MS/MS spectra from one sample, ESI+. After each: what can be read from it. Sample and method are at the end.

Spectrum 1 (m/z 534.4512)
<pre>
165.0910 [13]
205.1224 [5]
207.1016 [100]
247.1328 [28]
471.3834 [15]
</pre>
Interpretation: The ion is C33H60NO4+. Likely class: Prenol lipids. Estimated probability 0.99. Observed at 9.0 min.
Fragment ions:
  471.3834 = C31H51O3+ (loss of C2H9NO)
  247.1328 = C15H19O3+
  207.1016 = C12H15O3+
  205.1224 = C13H17O2+
  165.0910 = C10H13O2+

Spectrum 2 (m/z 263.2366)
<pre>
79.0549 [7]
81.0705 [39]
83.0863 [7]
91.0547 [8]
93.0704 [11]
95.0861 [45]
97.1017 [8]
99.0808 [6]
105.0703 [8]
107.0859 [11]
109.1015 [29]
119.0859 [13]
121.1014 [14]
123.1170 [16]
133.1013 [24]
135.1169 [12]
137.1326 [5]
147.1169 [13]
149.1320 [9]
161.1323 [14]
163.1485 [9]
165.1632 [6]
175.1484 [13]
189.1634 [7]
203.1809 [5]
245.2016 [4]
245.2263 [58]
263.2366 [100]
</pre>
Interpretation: The ion is C18H31O+. Likely class: Fatty Acyls. Possibly formed in the source. Estimated probability 1.00. Observed at 7.7 min.
Fragment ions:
  263.2366 = C18H31O+ precursor
  245.2263 = C18H29+ (loss of H2O)
  203.1809 = C15H23+ (loss of C3H8O)
  189.1634 = C14H21+ (loss of C4H10O)
  175.1484 = C13H19+ (loss of C5H12O)
  165.1632 = C12H21+ (loss of C6H10O)
  163.1485 = C12H19+ (loss of C6H12O)
  161.1323 = C12H17+ (loss of C6H14O)
  149.1320 = C11H17+ (loss of C7H14O)
  147.1169 = C11H15+ (loss of C7H16O)
  137.1326 = C10H17+ (loss of C8H14O)
  123.1170 = C9H15+ (loss of C9H16O)
  119.0859 = C9H11+ (loss of C9H20O)
  109.1015 = C8H13+ (loss of C10H18O)
  107.0859 = C8H11+ (loss of C10H20O)
  105.0703 = C8H9+ (loss of C10H22O)
  99.0808 = C6H11O+ (loss of C12H20)
  97.1017 = C7H13+ (loss of C11H18O)
  95.0861 = C7H11+ (loss of C11H20O)
  93.0704 = C7H9+ (loss of C11H22O)
  91.0547 = C7H7+ (loss of C11H24O)
  83.0863 = C6H11+ (loss of C12H20O)
  81.0705 = C6H9+ (loss of C12H22O)
  79.0549 = C6H7+ (loss of C12H24O)

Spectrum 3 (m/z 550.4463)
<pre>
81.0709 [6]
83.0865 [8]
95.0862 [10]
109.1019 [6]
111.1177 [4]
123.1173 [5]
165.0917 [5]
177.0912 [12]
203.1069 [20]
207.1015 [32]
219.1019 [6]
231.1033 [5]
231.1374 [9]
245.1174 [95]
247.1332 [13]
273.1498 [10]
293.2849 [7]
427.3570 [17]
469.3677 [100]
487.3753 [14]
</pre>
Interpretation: C33H60NO5+; most likely C33H56O5 as [M+NH4]+. No structure assigned. Estimated probability 0.96. Observed at 8.4 min.
Fragment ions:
  469.3677 = C31H49O3+ (loss of C2H11NO2)
  293.2849 = C20H37O+
  273.1498 = C17H21O3+
  247.1332 = C15H19O3+
  245.1174 = C15H17O3+
  219.1019 = C13H15O3+
  207.1015 = C12H15O3+
  203.1069 = C13H15O2+
  177.0912 = C11H13O2+
  165.0917 = C10H13O2+
  123.1173 = C9H15+
  111.1177 = C8H15+
  109.1019 = C8H13+
  95.0862 = C7H11+
  83.0865 = C6H11+
  81.0709 = C6H9+

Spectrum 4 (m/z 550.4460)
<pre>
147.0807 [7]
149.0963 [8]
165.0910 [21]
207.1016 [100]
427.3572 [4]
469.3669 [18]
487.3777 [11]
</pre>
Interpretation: C33H60NO5+; most likely C33H56O5 as [M+NH4]+. No structure assigned. Estimated probability 0.97. Observed at 8.6 min.
Fragment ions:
  207.1016 = C12H15O3+
  165.0910 = C10H13O2+
  149.0963 = C10H13O+
  147.0807 = C10H11O+

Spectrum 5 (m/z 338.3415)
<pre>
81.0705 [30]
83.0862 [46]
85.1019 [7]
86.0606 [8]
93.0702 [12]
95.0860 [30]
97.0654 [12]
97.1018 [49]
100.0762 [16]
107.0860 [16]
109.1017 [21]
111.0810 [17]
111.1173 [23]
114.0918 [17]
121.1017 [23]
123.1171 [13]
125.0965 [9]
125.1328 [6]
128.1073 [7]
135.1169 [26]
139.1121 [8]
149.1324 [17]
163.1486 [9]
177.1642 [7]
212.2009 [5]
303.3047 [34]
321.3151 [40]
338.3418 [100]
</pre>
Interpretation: C22H44NO+; most likely C22H43NO as [M+H]+. No structure assigned. Likely class: Fatty Acyls. Estimated probability 0.96. Observed at 8.3 min.
Fragment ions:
  338.3418 = C22H44NO+ precursor
  321.3151 = C22H41O+ (loss of NH3)
  303.3047 = C22H39+ (loss of H2O + NH3)
  212.2009 = C13H26NO+ (loss of C9H18)
  177.1642 = C13H21+ (loss of C9H23NO)
  163.1486 = C12H19+ (loss of C10H25NO)
  149.1324 = C11H17+ (loss of C11H27NO)
  139.1121 = C9H15O+ (loss of C13H29N)
  128.1073 = C7H14NO+
  125.1328 = C9H17+
  125.0965 = C8H13O+
  123.1171 = C9H15+
  114.0918 = C6H12NO+
  111.1173 = C8H15+
  111.0810 = C7H11O+
  109.1017 = C8H13+
  107.0860 = C8H11+
  100.0762 = C5H10NO+
  97.1018 = C7H13+
  97.0654 = C6H9O+
  95.0860 = C7H11+
  93.0702 = C7H9+
  86.0606 = C4H8NO+
  85.1019 = C6H13+
  83.0862 = C6H11+
  81.0705 = C6H9+

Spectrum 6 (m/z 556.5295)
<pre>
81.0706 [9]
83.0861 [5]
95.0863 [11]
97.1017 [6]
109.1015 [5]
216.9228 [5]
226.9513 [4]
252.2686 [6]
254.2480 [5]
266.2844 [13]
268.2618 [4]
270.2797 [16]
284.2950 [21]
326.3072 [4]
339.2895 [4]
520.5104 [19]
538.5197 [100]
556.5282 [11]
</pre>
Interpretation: C34H70NO4+; most likely C34H69NO4 as [M+H]+. No structure assigned. Likely class: Sphingolipids. Estimated probability 0.98. Observed at 9.1 min.
Fragment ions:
  556.5282 = C34H70NO4+ precursor
  538.5197 = C34H68NO3+ (loss of H2O)
  520.5104 = C34H66NO2+ (loss of 2 H2O)
  326.3072 = C20H40NO2+
  284.2950 = C18H38NO+
  270.2797 = C17H36NO+
  266.2844 = C18H36N+
  254.2480 = C16H32NO+
  252.2686 = C17H34N+
  109.1015 = C8H13+
  97.1017 = C7H13+
  95.0863 = C7H11+
  83.0861 = C6H11+
  81.0706 = C6H9+

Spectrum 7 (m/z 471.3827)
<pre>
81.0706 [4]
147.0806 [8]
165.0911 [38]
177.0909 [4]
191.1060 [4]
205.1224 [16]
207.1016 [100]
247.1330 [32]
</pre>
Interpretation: The ion is C31H51O3+. Likely class: Prenol lipids. Estimated probability 1.00. Observed at 8.9 min.
Fragment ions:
  247.1330 = C15H19O3+
  207.1016 = C12H15O3+
  205.1224 = C13H17O2+
  177.0909 = C11H13O2+
  165.0911 = C10H13O2+
  147.0806 = C10H11O+
  81.0706 = C6H9+

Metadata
Organism or sample type: Mus musculus
MS platform: Q Exactive
Health: healthy
Extract: methanol-water (4:1)
Treatment: iron-supplemented diet (0.6% Fe)
Time: day 75
Material: feces
Diet phase: returned to normal diet
Method: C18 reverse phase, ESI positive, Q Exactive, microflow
Project: 09182020 Mouse diet study microflow
